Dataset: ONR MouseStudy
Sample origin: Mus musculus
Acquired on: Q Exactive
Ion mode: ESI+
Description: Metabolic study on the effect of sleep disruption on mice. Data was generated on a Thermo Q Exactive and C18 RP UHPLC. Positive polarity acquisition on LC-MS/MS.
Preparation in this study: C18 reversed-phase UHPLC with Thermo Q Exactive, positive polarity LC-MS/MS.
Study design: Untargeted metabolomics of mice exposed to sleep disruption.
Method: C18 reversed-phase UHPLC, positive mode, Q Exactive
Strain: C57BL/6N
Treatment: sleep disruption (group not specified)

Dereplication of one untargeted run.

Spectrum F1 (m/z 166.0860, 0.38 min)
SMALL PEAKS (≤ 10 %) at m/z 55.0184 [C3H3O+],56.9653,69.0339 [C4H5O+],79.0545 [C6H7+],85.0287 [C4H5O2+],93.0698 [C7H9+],95.0492 [C6H7O+],102.9702,103.0391,107.0492 [C7H7O+],107.0601,119.0490 [C8H7O+],121.0650 [C8H9O+],123.0441 [C7H7O2+],124.0868,138.0551 [C7H8NO2+],147.0437,147.0553,148.0393,149.0446,149.0811.
MID-SIZE PEAKS (10–40 %) at m/z 71.0495 [C4H7O+],73.0287 [C3H5O2+],84.9598,96.0444 [C5H6NO+],120.0808 [C8H10N+],148.0757 [C9H10NO+].
BIG PEAKS (> 40 %) at m/z 166.0863 [precursor].
Result: Composition C9H12NO2+; not identified further.

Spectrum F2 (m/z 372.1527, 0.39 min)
MID-SIZE PEAKS (10–40 %) at m/z 71.0495 [C4H7O+],73.0288 [C3H5O2+],81.0337 [C5H5O+],83.0494 [C5H7O+],87.0442 [C4H7O2+],99.0443 [C5H7O2+],101.0598 [C5H9O2+],109.0286 [C6H5O2+],115.0390 [C5H7O3+],139.0025,157.0497 [C7H9O4+],161.0445 [C6H9O5+],174.9919,175.0600 [C7H11O5+],193.0342 [C6H9O7+],241.0713 [C11H13O6+].
BIG PEAKS (> 40 %) at m/z 69.0339 [C4H5O+],85.0286 [C4H5O2+],97.0284 [C5H5O2+],111.0442 [C6H7O2+],127.0390 [C6H7O3+],129.0183 [C5H5O4+],129.0546 [C6H9O3+],143.0339 [C6H7O4+],145.0497 [C6H9O4+],147.0289 [C5H7O5+],157.0133 [C6H5O5+],175.0236 [C6H7O6+].
Result: C13H26NO11+; most likely C13H22O11 as [M+NH4]+. No structure assigned.

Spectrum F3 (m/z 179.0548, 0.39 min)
SMALL PEAKS (≤ 10 %) at m/z 55.0184 [C3H3O+],56.9653,57.0340 [C3H5O+],85.0648,87.0442 [C4H7O2+],96.0444,99.0442 [C5H7O2+],115.0391 [C5H7O3+],120.0526,121.0650,127.0389,132.0807,134.0602,137.0600,145.0496,157.0177,162.0913.
MID-SIZE PEAKS (10–40 %) at m/z 69.0338 [C4H5O+],73.0287 [C3H5O2+],91.0542,103.0390 [C4H7O3+],133.0495 [C5H9O4+],148.0476,161.0446 [C6H9O5+],162.0554.
BIG PEAKS (> 40 %) at m/z 85.0285 [C4H5O2+],119.0492,147.0441.
Result: Composition C6H11O6+; not identified further.

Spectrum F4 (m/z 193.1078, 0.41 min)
SMALL PEAKS (≤ 10 %) at m/z 55.0184 [C3H3O+],58.0656,67.0545 [C5H7+],69.0338 [C4H5O+],71.0494 [C4H7O+],81.0701 [C6H9+],85.0286 [C4H5O2+],87.0442 [C4H7O2+],94.0732,95.0493 [C6H7O+],95.0855 [C7H11+],98.0683,99.0440 [C5H7O2+],111.0442 [C6H7O2+],115.0391 [C5H7O3+],127.0754 [C7H11O2+],140.0788,159.0652 [C7H11O4+],174.1128,176.0707.
MID-SIZE PEAKS (10–40 %) at m/z 111.0805 [C7H11O+],121.0648 [C8H9O+],128.1070,135.0441,157.0861 [C8H13O3+].
BIG PEAKS (> 40 %) at m/z 93.0700 [C7H9+],97.0649 [C6H9O+],139.0754 [C8H11O2+].
Result: C8H17O5+; most likely C8H16O5 as [M+H]+. No structure assigned.

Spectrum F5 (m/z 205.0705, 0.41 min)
SMALL PEAKS (≤ 10 %) at m/z 71.0494 [C4H7O+],95.0605,112.0758,113.0598 [C6H9O2+],126.0550,144.0372,158.1177,159.0654 [C7H11O4+],170.1175,171.0290 [C7H7O5+],178.0862,187.0601 [C8H11O5+].
MID-SIZE PEAKS (10–40 %) at m/z 56.9653,81.0337 [C5H5O+],85.0285 [C4H5O2+],87.0442 [C4H7O2+],99.0441 [C5H7O2+],109.0285 [C6H5O2+],127.0390 [C6H7O3+],160.0760,162.1027,188.0707.
BIG PEAKS (> 40 %) at m/z 69.0338 [C4H5O+],73.0287 [C3H5O2+],97.0285 [C5H5O2+],115.0390 [C5H7O3+],130.0863,143.0340 [C6H7O4+].
Result: Composition C8H13O6+; not identified further.

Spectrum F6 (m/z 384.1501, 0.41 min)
SMALL PEAKS (≤ 10 %) at m/z 61.0289 [C2H5O2+],103.0388 [C4H7O3+],110.0318,128.0424,135.0288 [C4H7O5+],169.0496 [C8H9O4+],173.0444 [C7H9O5+],188.0633,193.0076,206.0742.
MID-SIZE PEAKS (10–40 %) at m/z 69.0339 [C4H5O+],81.0338 [C5H5O+],89.0235 [C3H5O3+],97.0285 [C5H5O2+],99.0441 [C5H7O2+],145.0495 [C6H9O4+].
BIG PEAKS (> 40 %) at m/z 85.0286 [C4H5O2+],109.0285 [C6H5O2+],127.0390 [C6H7O3+],187.0602 [C8H11O5+],205.0709 [C8H13O6+].
Result: C14H26NO11+; most likely C14H22O11 as [M+NH4]+. No structure assigned.

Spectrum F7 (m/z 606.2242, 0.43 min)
SMALL PEAKS (≤ 10 %) at m/z 69.0338 [C4H5O+],81.0336 [C5H5O+],145.0496 [C6H9O4+],169.0495 [C8H9O4+],188.0629,206.0734.
MID-SIZE PEAKS (10–40 %) at m/z 85.0285 [C4H5O2+],97.0285 [C5H5O2+],109.0285 [C6H5O2+],127.0389 [C6H7O3+].
BIG PEAKS (> 40 %) at m/z 187.0601 [C8H11O5+],205.0708 [C8H13O6+].
Result: C22H40NO18+; most likely C22H36O18 as [M+NH4]+. No structure assigned. Class: Organooxygen compounds.

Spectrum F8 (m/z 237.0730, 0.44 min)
MID-SIZE PEAKS (10–40 %) at m/z 71.0495 [C4H7O+],81.0336 [C5H5O+],83.0492 [C5H7O+],97.0285 [C5H5O2+],97.0651 [C6H9O+],99.0440 [C5H7O2+],101.0596 [C5H9O2+],113.0598 [C6H9O2+],115.0391 [C5H7O3+],160.0762,206.0815,218.0821.
BIG PEAKS (> 40 %) at m/z 85.0286 [C4H5O2+],87.0442 [C4H7O2+],96.0445,100.0756,127.0390 [C6H7O3+],137.0598 [C8H9O2+],141.0546 [C7H9O3+],150.0550,155.0701 [C8H11O3+],165.0549 [C9H9O3+],183.0652 [C9H11O4+],194.0808,201.0758 [C9H13O5+],220.0604,220.0966,237.0733 [precursor].
Result: Composition C10H14NaO5+; not identified further. This ion alone may not settle the call.

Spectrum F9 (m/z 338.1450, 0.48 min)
SMALL PEAKS (≤ 10 %) at m/z 79.0544 [C6H7+],85.0286 [C4H5O2+],96.0525,105.0336 [C7H5O+],124.0474,142.0581.
MID-SIZE PEAKS (10–40 %) at m/z 67.0546 [C5H7+],159.0653 [C7H11O4+].
BIG PEAKS (> 40 %) at m/z 95.0492 [C6H7O+],123.0441 [C7H7O2+],141.0546 [C7H9O3+].
Result: C13H24NO9+; most likely C13H20O9 as [M+NH4]+. No structure assigned.

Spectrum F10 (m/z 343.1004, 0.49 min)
SMALL PEAKS (≤ 10 %) at m/z 69.0339 [C4H5O+],75.0444 [C3H7O2+],97.0284 [C5H5O2+],115.0387 [C5H7O3+],118.0863,127.0394 [C6H7O3+],135.0650 [C5H11O4+],138.0529,145.0493 [C6H9O4+],169.0475 [C6H10NaO4+],173.0125,175.0601 [C7H11O5+],181.0475 [C7H10NaO4+],189.0071,197.0788 [C8H14NaO4+],203.0530 [C6H12NaO6+],281.0692,282.1016,326.0918.
MID-SIZE PEAKS (10–40 %) at m/z 85.0286 [C4H5O2+],117.0546 [C5H9O3+],140.0681,163.0366 [C7H8NaO3+],185.0422 [C6H10NaO5+],297.0942 [C12H18NaO7+],325.0889 [C13H18NaO8+].
BIG PEAKS (> 40 %) at m/z 281.0993 [C12H18NaO6+],343.1001 [precursor].
Result: C13H20NaO9+; most likely C13H20O9 as [M+Na]+. No structure assigned.

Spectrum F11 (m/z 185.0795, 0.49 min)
MID-SIZE PEAKS (10–40 %) at m/z 55.0183 [C3H3O+],56.9653,67.0546 [C5H7+],71.0496 [C4H7O+],79.0544 [C6H7+],81.0701 [C6H9+],83.0493 [C5H7O+],83.0856 [C6H11+],84.0445,84.9599,85.0285 [C4H5O2+],95.0492 [C6H7O+],97.0649 [C6H9O+],98.0601,107.0491 [C7H7O+],111.0439 [C6H7O2+],111.0805 [C7H11O+],125.0598 [C7H9O2+],139.0395 [C7H7O3+],140.0700,149.0601 [C9H9O2+],167.0702 [C9H11O3+],168.0642,185.0788 [precursor].
BIG PEAKS (> 40 %) at m/z 93.0700 [C7H9+],121.0648 [C8H9O+],126.0549,139.0754 [C8H11O2+].
Result: Composition C9H13O4+; not identified further.

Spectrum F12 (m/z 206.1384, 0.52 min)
SMALL PEAKS (≤ 10 %) at m/z 127.0392.
MID-SIZE PEAKS (10–40 %) at m/z 59.0496 [C3H7O+],69.0338 [C4H5O+],73.0525,81.0337 [C5H5O+],85.0286 [C4H5O2+],86.0602 [C4H8NO+],86.0966 [C5H12N+],87.0442 [C4H7O2+],97.0285 [C5H5O2+],99.0441 [C5H7O2+],107.0492 [C7H7O+],111.0441 [C6H7O2+],115.0390,125.0598 [C7H9O2+],132.0656 [C5H10NO3+],143.0703 [C7H11O3+],153.0547,160.0758,160.1334 [C8H18NO2+],171.0653,174.1127 [C8H16NO3+],189.0071,189.0753.
BIG PEAKS (> 40 %) at m/z 128.1070 [C7H14NO+],142.1227 [C8H16NO+],188.0708,188.1282 [C9H18NO3+].
Result: Composition C9H20NO4+; not identified further. Class: Carboxylic acids and derivatives.

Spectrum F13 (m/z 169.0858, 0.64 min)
SMALL PEAKS (≤ 10 %) at m/z 55.0184 [C3H3O+],83.0493 [C5H7O+],85.0285 [C4H5O2+],108.0526,113.0597 [C6H9O2+],124.0840,125.0236 [C6H5O3+],133.0647 [C9H9O+],152.0691.
MID-SIZE PEAKS (10–40 %) at m/z 67.0546 [C5H7+],79.0545 [C6H7+],81.0337 [C5H5O+],81.0701 [C6H9+],95.0492 [C6H7O+],95.0856 [C7H11+],97.0649 [C6H9O+],109.0285 [C6H5O2+],109.0649 [C7H9O+],123.0442 [C7H7O2+],124.0757,125.0598 [C7H9O2+],141.0547 [C7H9O3+],151.0392,169.0859 [precursor].
BIG PEAKS (> 40 %) at m/z 105.0700 [C8H9+],107.0492 [C7H7O+],123.0805 [C8H11O+],151.0754 [C9H11O2+].
Result: Composition C9H13O3+; not identified further.

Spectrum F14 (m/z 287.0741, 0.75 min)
SMALL PEAKS (≤ 10 %) at m/z 88.0756,107.0490 [C7H7O+],111.0436 [C6H7O2+],147.0444 [C9H7O2+],151.0391 [C8H7O3+],163.0274,163.0397 [C9H7O3+],167.0339 [C8H7O4+],177.0546,197.0470,235.0581,241.0388,245.0112,256.0510,269.0652 [C10H14NaO7+],269.0994,277.0574.
MID-SIZE PEAKS (10–40 %) at m/z 125.0599 [C7H9O2+],153.0159 [C5H6NaO4+],157.0475 [C5H10NaO4+],167.0705 [C9H11O3+],199.0279,259.0486.
BIG PEAKS (> 40 %) at m/z 255.0471 [C9H12NaO7+],287.0736 [precursor].
Result: C10H16NaO8+; most likely C10H16O8 as [M+Na]+. No structure assigned.

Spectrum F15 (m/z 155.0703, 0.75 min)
MID-SIZE PEAKS (10–40 %) at m/z 55.0184 [C3H3O+],55.0548 [C4H7+],56.9653,67.0546 [C5H7+],71.0495 [C4H7O+],79.0545 [C6H7+],81.0337 [C5H5O+],83.0492 [C5H7O+],85.0285 [C4H5O2+],85.0647 [C5H9O+],90.9477,91.0544 [C7H7+],93.0699 [C7H9+],95.0491 [C6H7O+],95.0855,109.1012,113.0596 [C6H9O2+],126.0913,127.0753 [C7H11O2+],137.0237.
BIG PEAKS (> 40 %) at m/z 72.9374,81.0701 [C6H9+],109.0648 [C7H9O+],111.0440 [C6H7O2+],113.9637,131.9743,137.0598 [C8H9O2+],155.0703 [precursor].
Result: Composition C8H11O3+; not identified further.

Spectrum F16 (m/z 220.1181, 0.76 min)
SMALL PEAKS (≤ 10 %) at m/z 85.0285 [C4H5O2+],121.0648 [C8H9O+],125.0596 [C7H9O2+],149.0598 [C9H9O2+],168.0736,186.0843,202.0863,203.0918 [C9H15O5+].
MID-SIZE PEAKS (10–40 %) at m/z 93.0699 [C7H9+],111.0804 [C7H11O+],140.0786,178.0862.
BIG PEAKS (> 40 %) at m/z 139.0753 [C8H11O2+],167.0703 [C9H11O3+],185.0808 [C9H13O4+].
Result: C9H18NO5+; most likely C9H14O5 as [M+NH4]+. No structure assigned.
Ranked candidates for C9H14O5 [M+NH4]+: 4-oxononanedioic acid, O=C(O)CCCCC(=O)CCC(=O)O (0.06); 5-oxononanedioic acid, O=C(O)CCCC(=O)CCCC(=O)O (0.05); something else (0.89)

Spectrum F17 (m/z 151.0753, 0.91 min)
SMALL PEAKS (≤ 10 %) at m/z 55.0184 [C3H3O+],56.9653,93.0699 [C7H9+],99.0032,100.0242,106.0733,108.0521,109.1010,123.0443 [C7H7O2+],124.0840.
MID-SIZE PEAKS (10–40 %) at m/z 67.0546 [C5H7+],81.0337 [C5H5O+],81.0701 [C6H9+],85.0286 [C4H5O2+],91.0543 [C7H7+],95.0491 [C6H7O+],95.0855 [C7H11+],107.0855 [C8H11+],109.0648 [C7H9O+],122.0193,128.0193,133.0647 [C9H9O+],134.0600,151.0755 [precursor].
BIG PEAKS (> 40 %) at m/z 79.0544 [C6H7+],105.0699 [C8H9+],107.0491 [C7H7O+],123.0804 [C8H11O+].
Result: Composition C9H11O2+; not identified further.

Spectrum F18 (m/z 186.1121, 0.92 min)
SMALL PEAKS (≤ 10 %) at m/z 81.0700 [C6H9+],127.0390 [C6H7O3+],133.0648 [C9H9O+],149.0599.
MID-SIZE PEAKS (10–40 %) at m/z 55.0184 [C3H3O+],67.0546 [C5H7+],79.0545 [C6H7+],83.0857 [C6H11+],84.9598,85.0285 [C4H5O2+],95.0855 [C7H11+],97.0648 [C6H9O+],105.0699 [C8H9+],107.0492 [C7H7O+],109.0648 [C7H9O+],121.0648 [C8H9O+],123.0804 [C8H11O+],125.0597 [C7H9O2+],140.0788,144.0255,153.0308,163.9403,167.0703,169.0860 [C9H13O3+].
BIG PEAKS (> 40 %) at m/z 93.0699 [C7H9+],111.0804 [C7H11O+],139.0753 [C8H11O2+],151.0754 [C9H11O2+].
Result: C9H16NO3+; most likely C9H12O3 as [M+NH4]+. No structure assigned.

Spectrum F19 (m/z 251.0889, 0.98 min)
SMALL PEAKS (≤ 10 %) at m/z 56.9653,86.0600,95.0855 [C7H11+],97.0647 [C6H9O+],104.1068,107.0858 [C8H11+],115.0387 [C5H7O3+],122.0597,123.0808 [C8H11O+],125.0961 [C8H13O+],150.0549,151.0754 [C9H11O2+],158.1174,161.0586,169.0860 [C9H13O3+],177.0544 [C10H9O3+],179.0696 [C10H11O3+],183.0131,187.0279,197.0807 [C10H13O4+],203.0706,205.0370,209.0788 [C9H14NaO4+],211.0081,211.0275,215.0911 [C10H15O5+],232.9281.
BIG PEAKS (> 40 %) at m/z 251.0888 [precursor].
Result: C11H16NaO5+; most likely C11H16O5 as [M+Na]+. No structure assigned. This ion alone may not settle the call.

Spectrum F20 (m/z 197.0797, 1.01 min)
SMALL PEAKS (≤ 10 %) at m/z 56.9654,155.0704 [C8H11O3+].
MID-SIZE PEAKS (10–40 %) at m/z 79.0545 [C6H7+],81.0338 [C5H5O+],81.0702 [C6H9+],85.0285 [C4H5O2+],91.0545 [C7H7+],93.0701 [C7H9+],95.0493 [C6H7O+],95.0857 [C7H11+],105.0699 [C8H9+],109.0652 [C7H9O+],123.0443 [C7H7O2+],123.0806 [C8H11O+],125.0235 [C6H5O3+],127.0389 [C6H7O3+],133.0644 [C9H9O+],134.0964,135.0804 [C9H11O+],137.0597 [C8H9O2+],151.0396 [C8H7O3+],174.9846,179.0341,179.0690 [C10H11O3+],179.1178.
BIG PEAKS (> 40 %) at m/z 107.0492 [C7H7O+],151.0753 [C9H11O2+],197.0796 [precursor].
Result: Composition C10H13O4+; not identified further.

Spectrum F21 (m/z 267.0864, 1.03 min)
SMALL PEAKS (≤ 10 %) at m/z 137.0596 [C8H9O2+],147.0440 [C9H7O2+],150.0315,166.0580,193.0172,194.0527,211.0282.
MID-SIZE PEAKS (10–40 %) at m/z 207.0650 [C11H11O4+],235.0600 [C12H11O5+],267.0844 [precursor].
BIG PEAKS (> 40 %) at m/z 165.0548 [C9H9O3+],193.0495 [C10H9O4+].
Result: C13H15O6+; most likely C13H14O6 as [M+H]+. No structure assigned.
Ranked candidates for C13H14O6 [M+H]+: COC(=O)CC1OC(=O)c2c(OC)cc(OC)cc21 (0.08); COC(=O)CC1OC(=O)c2c1ccc(OC)c2OC (in silico) (0.06); something else (0.86)

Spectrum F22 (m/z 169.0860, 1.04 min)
SMALL PEAKS (≤ 10 %) at m/z 84.9598,91.0543 [C7H7+],108.0524,111.0440 [C6H7O2+],123.0445 [C7H7O2+],124.0837,133.0647 [C9H9O+],151.0393.
MID-SIZE PEAKS (10–40 %) at m/z 67.0546 [C5H7+],79.0544 [C6H7+],81.0337 [C5H5O+],81.0701 [C6H9+],93.0700 [C7H9+],95.0492 [C6H7O+],97.0648 [C6H9O+],109.0285 [C6H5O2+],109.0648 [C7H9O+],125.0598 [C7H9O2+],127.0390 [C6H7O3+],141.0546 [C7H9O3+],141.0911 [C8H13O2+],155.0340.
BIG PEAKS (> 40 %) at m/z 95.0856 [C7H11+],105.0699 [C8H9+],107.0492 [C7H7O+],123.0805 [C8H11O+],151.0754 [C9H11O2+],169.0859 [precursor].
Result: Composition C9H13O3+; not identified further.
